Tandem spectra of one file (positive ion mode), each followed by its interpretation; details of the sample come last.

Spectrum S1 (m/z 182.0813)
pk 84.0447 21
pk 91.0542 68 C7H7+ loss of C2H5NO3
pk 95.0491 28 C6H7O+ loss of C3H5NO2
pk 113.9636 29
pk 119.0490 207 C8H7O+ loss of CH5NO2
pk 123.0439 379 C7H7O2+ loss of C2H5NO
pk 136.0757 1000 C8H10NO+ loss of CH2O2
pk 137.0786 27
pk 138.0907 26
pk 139.0862 22
pk 147.0440 224 C9H7O2+ loss of H2O + NH3
pk 165.0544 303 C9H9O3+ loss of NH3
pk 182.0808 139 precursor
Call: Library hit: Tyrosine; C9H11NO3; [M+H]+; NC(Cc1ccc(O)cc1)C(=O)O. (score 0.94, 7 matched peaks). Retention time: 0.5 min.

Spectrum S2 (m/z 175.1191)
pk 60.0560 689
pk 70.0654 1000 C4H8N+
pk 72.0810 99 C4H10N+
pk 102.0550 36
pk 112.0757 20
pk 112.0866 82 C5H10N3+ loss of CH5NO2
pk 116.0705 615 C5H10NO2+ (piece *CCCC(N)C(=O)O)
pk 130.0973 237 C5H12N3O+ loss of CH3NO
pk 157.1086 37 C6H13N4O+ loss of H2O
pk 158.0924 218 C6H12N3O2+ loss of NH3
pk 175.1189 751 precursor
Call: Level 2: Arginine | C6H14N4O2 | [M+H]+ | C(N)(CCCNC(=N)N)C(=O)O. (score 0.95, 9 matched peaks). Retention time: 0.5 min.

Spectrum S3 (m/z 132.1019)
pk 69.0702 23
pk 72.9373 498
pk 74.0239 35
pk 86.0965 1000 C5H12N+ loss of CH2O2
pk 87.0554 33
pk 87.0999 23
pk 90.0549 128 C3H8NO2+ loss of C3H6
pk 90.9032 42
pk 90.9476 177
pk 103.0542 97
pk 104.0574 35
pk 108.9581 30
pk 113.9636 295
pk 132.1017 26 precursor
Call: Ion formula C6H14NO2+; adduct and structure open. May be an in-source fragment. Retention time: 0.5 min.

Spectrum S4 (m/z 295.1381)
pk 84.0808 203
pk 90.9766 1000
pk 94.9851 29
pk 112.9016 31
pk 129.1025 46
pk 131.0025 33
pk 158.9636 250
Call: No annotation. Retention time: 0.2 min.

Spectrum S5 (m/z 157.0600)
pk 68.9973 34
pk 69.0338 128 C4H5O+ loss of C2H4N2O2
pk 70.0655 65 C4H8N+ loss of C2HNO3
pk 72.0810 53
pk 74.0966 22
pk 74.9377 47
pk 75.9355 22
pk 84.0809 50
pk 85.0761 22
pk 86.0602 212 C4H8NO+ loss of C2HNO2
pk 95.0602 41 C5H7N2+ loss of CH2O3
pk 97.0284 1000 C5H5O2+ loss of CH4N2O
pk 98.0317 38
pk 110.0712 386
pk 111.0746 42
pk 112.0868 58
pk 114.0549 247 C5H8NO2+ loss of HNCO
pk 115.9639 134
pk 116.9616 51
pk 129.0656 243 C5H9N2O2+ loss of CO
pk 132.0653 61
pk 133.9744 23
pk 134.9724 36
pk 157.0608 966 precursor
Call: Ion C6H9N2O3+, likely [M+H]+ of C6H8N2O3; structure open. Retention time: 0.2 min.
Ranked candidates for C6H8N2O3 [M+H]+: 5-ethyl-1,3-diazinane-2,4,6-trione, CCC1C(=O)NC(=O)NC1=O, p=0.25; 6-(hydroxymethylidene)-5-methyl-1,3-diazinane-2,4-dione, CC1C(=O)NC(=O)NC1=CO, p=0.09; 4-methyl-2,6-dioxo-1,3-diazinane-5-carbaldehyde, CC1NC(=O)NC(=O)C1C=O, p=0.04; other, p=0.62

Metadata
Organism or sample type: Rattus
Instrument: Q Exactive
Preparation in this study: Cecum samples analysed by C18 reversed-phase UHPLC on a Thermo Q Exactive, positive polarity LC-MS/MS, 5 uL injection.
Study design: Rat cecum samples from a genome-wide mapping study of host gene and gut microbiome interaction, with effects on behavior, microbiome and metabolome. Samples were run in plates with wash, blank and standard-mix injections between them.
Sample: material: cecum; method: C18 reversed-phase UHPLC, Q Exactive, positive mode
Project: SEED - Rat Cecum
MassIVE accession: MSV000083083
